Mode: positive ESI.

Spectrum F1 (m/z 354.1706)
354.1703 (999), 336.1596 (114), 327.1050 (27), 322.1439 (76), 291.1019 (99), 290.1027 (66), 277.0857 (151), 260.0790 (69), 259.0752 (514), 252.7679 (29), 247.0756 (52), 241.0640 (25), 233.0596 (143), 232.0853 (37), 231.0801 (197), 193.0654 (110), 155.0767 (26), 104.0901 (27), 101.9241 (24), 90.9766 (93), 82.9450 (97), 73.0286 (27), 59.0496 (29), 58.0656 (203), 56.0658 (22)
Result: Composition C21H24NO4+; not identified further. Observed at 4.0 min.
Peaks: 58.0656 = C3H8N+; 59.0496 = C3H7O+; 73.0286 = C3H5O2+; 193.0654 = C14H9O+; 259.0752 = C18H11O2+ (C3H13NO2 lost); 277.0857 = C18H13O3+ (C3H11NO lost); 291.1019 = C19H15O3+ (C2H9NO lost); 322.1439 = C20H20NO3+ (CH4O lost); 336.1596 = C21H22NO3+ (H2O lost); 354.1703 = C21H24NO4+ (precursor)

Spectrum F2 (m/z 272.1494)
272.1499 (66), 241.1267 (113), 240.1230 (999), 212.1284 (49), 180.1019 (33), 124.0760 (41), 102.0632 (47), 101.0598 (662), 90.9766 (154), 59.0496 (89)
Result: Likely formula C13H21NO5 ([M+H]+, ion C13H22NO5+). Observed at 4.1 min.
Peaks: 59.0496 = C3H7O+; 101.0598 = C5H9O2+; 124.0760 = C7H10NO+; 212.1284 = C11H18NO3+ (C2H4O2 lost); 240.1230 = C12H18NO4+ (CH4O lost); 272.1499 = C13H22NO5+ (precursor)
Candidates for C13H21NO5 [M+H]+, with the chance of each: 10% C=CC(=O)N(CCCC(=O)OC)CCCC(=O)OC; 90% other

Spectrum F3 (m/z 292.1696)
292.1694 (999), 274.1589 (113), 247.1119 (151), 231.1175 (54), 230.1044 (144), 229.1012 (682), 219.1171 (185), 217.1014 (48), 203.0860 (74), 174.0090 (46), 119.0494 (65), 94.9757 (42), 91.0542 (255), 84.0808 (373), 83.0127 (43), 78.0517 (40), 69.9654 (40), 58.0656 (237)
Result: Likely formula C20H21NO ([M+H]+, ion C20H22NO+). Observed at 4.1 min.
Peaks: 58.0656 = C3H8N+; 84.0808 = C5H10N+; 91.0542 = C7H7+; 119.0494 = C8H7O+; 203.0860 = C16H11+ (C4H11NO lost); 217.1014 = C17H13+ (C3H9NO lost); 219.1171 = C17H15+ (C3H7NO lost); 229.1012 = C18H13+ (C2H9NO lost); 231.1175 = C18H15+ (C2H7NO lost); 247.1119 = C18H15O+ (C2H7N lost); 274.1589 = C20H20N+ (H2O lost); 292.1694 = C20H22NO+ (precursor)
Candidates for C20H21NO [M+H]+, with the chance of each: 24% CN(C)CCC=C1c2ccccc2C2OC2c2ccccc21; 14% CN(C)CCC=C1c2ccccc2CC(=O)c2ccccc21 (in silico); 62% other

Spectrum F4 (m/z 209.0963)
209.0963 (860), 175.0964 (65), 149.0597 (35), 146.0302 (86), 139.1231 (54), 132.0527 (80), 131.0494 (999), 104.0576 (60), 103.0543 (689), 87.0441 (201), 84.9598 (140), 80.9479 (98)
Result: Likely formula C15H12O ([M+H]+, ion C15H13O+). Observed at 4.1 min.
Peaks: 103.0543 = C8H7+; 131.0494 = C9H7O+ (C6H6 lost); 209.0963 = C15H13O+ (precursor)
Candidates for C15H12O [M+H]+, with the chance of each: 14% Chalcone, O=C(C=Cc1ccccc1)c1ccccc1; 14% O=C1CC(c2ccccc2)c2ccccc21; 5% 3,3-diphenylprop-1-en-1-one, O=C=CC(c1ccccc1)c1ccccc1; 67% other

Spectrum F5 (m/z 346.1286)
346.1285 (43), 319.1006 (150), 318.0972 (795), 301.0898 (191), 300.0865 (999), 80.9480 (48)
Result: Composition C18H20NO6+; not identified further. Observed at 4.2 min.
Peaks: 300.0865 = C16H14NO5+ (C2H6O lost); 318.0972 = C16H16NO6+ (C2H4 lost); 346.1285 = C18H20NO6+ (precursor)

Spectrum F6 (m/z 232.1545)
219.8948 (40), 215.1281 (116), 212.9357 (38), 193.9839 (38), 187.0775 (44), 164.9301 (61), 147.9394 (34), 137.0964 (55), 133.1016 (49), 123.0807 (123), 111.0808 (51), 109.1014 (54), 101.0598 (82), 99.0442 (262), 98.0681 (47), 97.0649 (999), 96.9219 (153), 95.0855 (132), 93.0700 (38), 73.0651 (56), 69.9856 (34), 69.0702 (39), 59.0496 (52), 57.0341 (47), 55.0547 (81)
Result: Composition C11H22NO4+; not identified further. Observed at 4.3 min.
Peaks: 55.0547 = C4H7+; 57.0341 = C3H5O+; 59.0496 = C3H7O+; 73.0651 = C4H9O+; 95.0855 = C7H11+; 97.0649 = C6H9O+; 99.0442 = C5H7O2+; 101.0598 = C5H9O2+; 109.1014 = C8H13+; 111.0808 = C7H11O+; 123.0807 = C8H11O+; 133.1016 = C10H13+ (CH9NO4 lost); 137.0964 = C9H13O+ (C2H9NO3 lost); 215.1281 = C11H19O4+ (NH3 lost)

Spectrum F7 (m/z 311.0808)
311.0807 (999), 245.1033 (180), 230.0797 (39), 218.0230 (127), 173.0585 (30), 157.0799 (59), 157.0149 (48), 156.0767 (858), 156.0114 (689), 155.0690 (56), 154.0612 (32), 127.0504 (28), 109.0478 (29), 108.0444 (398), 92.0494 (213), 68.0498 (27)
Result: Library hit: Sulfadimethoxine; C12H14N4O4S; [M+H]+; COc1cc(NS(=O)(=O)c2ccc(N)cc2)nc(OC)n1. Ambiguous: Sulfadoxine (COc1ncnc(NS(=O)(=O)c2ccc(N)cc2)c1OC) fits too. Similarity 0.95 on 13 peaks. Observed at 4.4 min.
Peaks: 92.0494 = C6H6N+; 108.0444 = C6H6NO+; 127.0504 = C5H7N2O2+; 154.0612 = C6H8N3O2+; 156.0114 = C6H6NO2S+; 156.0767 = C6H10N3O2+; 218.0230 = C6H8N3O4S+ (C6H7N lost); 245.1033 = C12H13N4O2+ (H2O2S lost); 311.0807 = C12H15N4O4S+ (precursor)

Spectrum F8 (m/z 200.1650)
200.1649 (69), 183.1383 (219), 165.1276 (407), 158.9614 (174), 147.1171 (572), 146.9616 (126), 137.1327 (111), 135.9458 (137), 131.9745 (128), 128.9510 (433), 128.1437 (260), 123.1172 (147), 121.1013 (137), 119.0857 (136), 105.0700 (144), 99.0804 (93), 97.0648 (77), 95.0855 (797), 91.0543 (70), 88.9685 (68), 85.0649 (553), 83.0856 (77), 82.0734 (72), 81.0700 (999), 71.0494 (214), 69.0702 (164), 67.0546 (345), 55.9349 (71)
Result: Composition C11H22NO2+; not identified further. Observed at 4.5 min.
Peaks: 67.0546 = C5H7+; 69.0702 = C5H9+; 71.0494 = C4H7O+; 81.0700 = C6H9+; 83.0856 = C6H11+; 85.0649 = C5H9O+; 91.0543 = C7H7+; 95.0855 = C7H11+; 97.0648 = C6H9O+; 99.0804 = C6H11O+; 105.0700 = C8H9+ (C3H13NO2 lost); 119.0857 = C9H11+ (C2H11NO2 lost); 121.1013 = C9H13+ (C2H9NO2 lost); 123.1172 = C9H15+ (C2H7NO2 lost); 137.1327 = C10H17+ (CH5NO2 lost); 147.1171 = C11H15+ (2 H2O + NH3 lost); 165.1276 = C11H17O+ (H2O + NH3 lost); 183.1383 = C11H19O2+ (NH3 lost); 200.1649 = C11H22NO2+ (precursor)

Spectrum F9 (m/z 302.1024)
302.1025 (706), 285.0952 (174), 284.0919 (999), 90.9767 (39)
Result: Likely formula C16H15NO5 ([M+H]+, ion C16H16NO5+). Observed at 4.5 min.
Peaks: 284.0919 = C16H14NO4+ (H2O lost); 302.1025 = C16H16NO5+ (precursor)

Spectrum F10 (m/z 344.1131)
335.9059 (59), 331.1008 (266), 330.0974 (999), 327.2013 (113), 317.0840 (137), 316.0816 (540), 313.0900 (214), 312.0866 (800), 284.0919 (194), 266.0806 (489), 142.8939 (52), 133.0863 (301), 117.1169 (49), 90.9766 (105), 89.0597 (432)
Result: Composition C18H18NO6+; not identified further. Observed at 4.5 min.
Peaks: 89.0597 = C4H9O2+; 266.0806 = C16H12NO3+ (C2H6O3 lost); 284.0919 = C16H14NO4+ (C2H4O2 lost); 312.0866 = C17H14NO5+ (CH4O lost); 316.0816 = C16H14NO6+ (C2H4 lost); 330.0974 = C17H16NO6+ (CH2 lost)

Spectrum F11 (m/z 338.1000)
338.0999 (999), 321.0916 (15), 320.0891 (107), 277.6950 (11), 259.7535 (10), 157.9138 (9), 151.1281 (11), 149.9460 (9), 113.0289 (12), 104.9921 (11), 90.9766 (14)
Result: Likely formula C17H17NO5 ([M+Na]+, ion C17H17NNaO5+). This ion alone may not settle the call. Observed at 4.5 min.
Peaks: 320.0891 = C17H15NNaO4+ (H2O lost); 338.0999 = C17H17NNaO5+ (precursor)

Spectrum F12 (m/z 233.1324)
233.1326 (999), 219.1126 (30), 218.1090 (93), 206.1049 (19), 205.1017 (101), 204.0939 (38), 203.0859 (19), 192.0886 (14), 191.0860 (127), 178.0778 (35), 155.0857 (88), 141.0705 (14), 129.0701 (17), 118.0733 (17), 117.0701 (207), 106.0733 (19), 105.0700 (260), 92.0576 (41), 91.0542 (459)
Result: Composition C18H17+; not identified further. Observed at 4.6 min.
Peaks: 91.0542 = C7H7+; 105.0700 = C8H9+; 117.0701 = C9H9+; 155.0857 = C12H11+ (C6H6 lost); 191.0860 = C15H11+ (C3H6 lost); 203.0859 = C16H11+ (C2H6 lost); 205.1017 = C16H13+ (C2H4 lost); 218.1090 = C17H14+•; 233.1326 = C18H17+ (precursor)

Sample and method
Mass spectrometer: Q Exactive
Study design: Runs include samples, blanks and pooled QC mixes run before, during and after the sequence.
Run type: pooled QC
Method: end of sequence
Title: Laboratory UC Berkeley Metabolomics
